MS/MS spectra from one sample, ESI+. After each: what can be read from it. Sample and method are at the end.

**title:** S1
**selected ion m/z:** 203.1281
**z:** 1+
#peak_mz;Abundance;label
203.128;999;C10H19O4+ (precursor)
139.112;241;C9H15O+ (CH2O2 + H2O lost)
185.118;109;C10H17O3+ (H2O lost)
121.102;93;C9H13+ (CH6O4 lost)
149.094;44;
97.100;40;
186.119;38;
111.116;34;C8H15+ (C2H4O4 lost)
97.066;31;
93.069;30;C7H9+
81.070;22;C6H9+
140.117;21;
187.139;19;
95.086;18;C7H11+
119.086;16;C9H11+ (CH8O4 lost)
157.122;15;C9H17O2+ (CH2O2 lost)
181.079;14;
194.085;14;
195.017;14;
99.080;13;C6H11O+
122.104;12;
159.116;12;
98.104;11;
115.104;11;
83.058;11;
85.028;11;C4H5O2+
158.127;11;
193.067;11;
Interpretation: Ion C10H19O4+, likely [M+H]+ of C10H18O4; structure open. Estimated probability 0.95. Observed at 214 s.
Ranked candidates for C10H18O4 [M+H]+: Sebacic acid, O=C(O)CCCCCCCCC(=O)O: 0.48; not listed: 0.52

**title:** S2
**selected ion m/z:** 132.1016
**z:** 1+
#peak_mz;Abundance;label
86.096;999;C5H12N+ (CH2O2 lost)
132.102;995;C6H14NO2+ (precursor)
87.101;103;
Interpretation: Ion C6H14NO2+, likely [M+H]+ of C6H13NO2; structure open. Likely class: Carboxylic acids and derivatives. Estimated probability 0.99. Observed at 269 s.
Ranked candidates for C6H13NO2 [M+H]+: Leucine, CC(C)CC(N)C(=O)O: 0.28; Isoleucine, CCC(C)C(N)C(=O)O: 0.08; not listed: 0.64

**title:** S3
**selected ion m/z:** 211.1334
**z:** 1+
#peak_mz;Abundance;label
149.060;999;C9H9O2+ (C3H10O lost)
105.033;471;C7H5O+
211.133;178;C12H19O3+ (precursor)
150.064;107;
193.122;84;C12H17O2+ (H2O lost)
106.037;64;
149.097;61;C10H13O+ (C2H6O2 lost)
111.080;61;C7H11O+
151.061;55;
147.114;48;
83.055;42;
149.087;40;
165.137;38;
84.087;37;
147.834;37;
195.161;37;
97.065;35;
119.085;35;
176.817;33;
99.043;31;
201.090;31;
Interpretation: Ion C12H19O3+, likely [M+H]+ of C12H18O3; structure open. Estimated probability 0.91. Observed at 272 s.

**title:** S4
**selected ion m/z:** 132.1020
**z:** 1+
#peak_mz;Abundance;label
132.102;999;C6H14NO2+ (precursor)
86.096;491;C5H12N+ (CH2O2 lost)
87.099;111;
115.036;64;
Interpretation: Ion C6H14NO2+, likely [M+H]+ of C6H13NO2; structure open. Estimated probability 0.95. Observed at 276 s.
Ranked candidates for C6H13NO2 [M+H]+: Isoleucine, CCC(C)C(N)C(=O)O: 0.26; Leucine, CC(C)CC(N)C(=O)O: 0.04; not listed: 0.70

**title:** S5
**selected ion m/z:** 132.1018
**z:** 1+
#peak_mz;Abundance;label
132.102;999;C6H14NO2+ (precursor)
86.096;857;C5H12N+ (CH2O2 lost)
113.963;140;
89.079;123;
129.065;116;
102.046;67;
Interpretation: Ion C6H14NO2+, likely [M+H]+ of C6H13NO2; structure open. Estimated probability 0.92. Observed at 278 s.
Ranked candidates for C6H13NO2 [M+H]+: Isoleucine, CCC(C)C(N)C(=O)O: 0.26; Leucine, CC(C)CC(N)C(=O)O: 0.05; not listed: 0.69

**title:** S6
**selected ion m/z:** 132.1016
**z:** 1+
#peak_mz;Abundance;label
132.102;999;C6H14NO2+ (precursor)
86.096;751;C5H12N+ (CH2O2 lost)
88.949;163;
81.998;156;
87.093;143;
Interpretation: Ion C6H14NO2+, likely [M+H]+ of C6H13NO2; structure open. Estimated probability 0.95. Observed at 340 s.
Ranked candidates for C6H13NO2 [M+H]+: Isoleucine, CCC(C)C(N)C(=O)O: 0.15; Leucine, CC(C)CC(N)C(=O)O: 0.05; not listed: 0.80

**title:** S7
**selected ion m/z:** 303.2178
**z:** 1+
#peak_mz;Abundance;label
145.086;999;C7H13O3+
89.023;381;C3H5O3+
201.149;205;C11H21O3+
146.089;101;
219.161;51;
202.152;47;
303.215;34;C16H31O5+ (precursor)
Interpretation: Ion C16H31O5+, likely [M+H]+ of C16H30O5; structure open. Estimated probability 0.99. Observed at 405 s.
Ranked candidates for C16H30O5 [M+H]+: dibutyl 2-butoxybutanedioate, CCCCOC(=O)CC(OCCCC)C(=O)OCCCC: 0.50; bis(2-methylpropyl) 2-(2-methylpropoxy)butanedioate, CC(C)COC(=O)CC(OCC(C)C)C(=O)OCC(C)C: 0.15; not listed: 0.35

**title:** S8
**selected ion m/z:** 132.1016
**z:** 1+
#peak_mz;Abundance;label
86.096;999;C5H12N+ (CH2O2 lost)
132.102;980;C6H14NO2+ (precursor)
111.021;261;
86.936;138;
120.022;134;
115.963;123;
110.018;107;
87.096;88;
Interpretation: Ion C6H14NO2+, likely [M+H]+ of C6H13NO2; structure open. Estimated probability 0.97. Observed at 510 s.
Ranked candidates for C6H13NO2 [M+H]+: Leucine, CC(C)CC(N)C(=O)O: 0.13; Isoleucine, CCC(C)C(N)C(=O)O: 0.04; not listed: 0.83

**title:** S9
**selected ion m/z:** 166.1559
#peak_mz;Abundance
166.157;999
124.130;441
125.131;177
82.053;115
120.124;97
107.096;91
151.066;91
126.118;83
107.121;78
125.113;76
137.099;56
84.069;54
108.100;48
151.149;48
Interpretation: Unassigned. Observed at 540 s.

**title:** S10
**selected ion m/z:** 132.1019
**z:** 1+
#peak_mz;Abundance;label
86.097;999;C5H12N+ (CH2O2 lost)
132.102;696;C6H14NO2+ (precursor)
87.101;134;
115.079;121;
Interpretation: Ion C6H14NO2+, likely [M+H]+ of C6H13NO2; structure open. Estimated probability 0.92. Observed at 554 s.
Ranked candidates for C6H13NO2 [M+H]+: Isoleucine, CCC(C)C(N)C(=O)O: 0.16; Leucine, CC(C)CC(N)C(=O)O: 0.05; (2-amino-3-methylbutan-2-yl) formate, CC(C)C(C)(N)OC=O: 0.03; not listed: 0.76

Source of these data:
Organism or sample type: Homo sapiens
MS platform: maXis
Preparation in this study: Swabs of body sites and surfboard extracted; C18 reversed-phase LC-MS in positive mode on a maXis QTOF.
This injection: material: skin swab: Hand; method: C18 reversed phase, positive mode, maXis
Dataset: Surferbiome Ireland
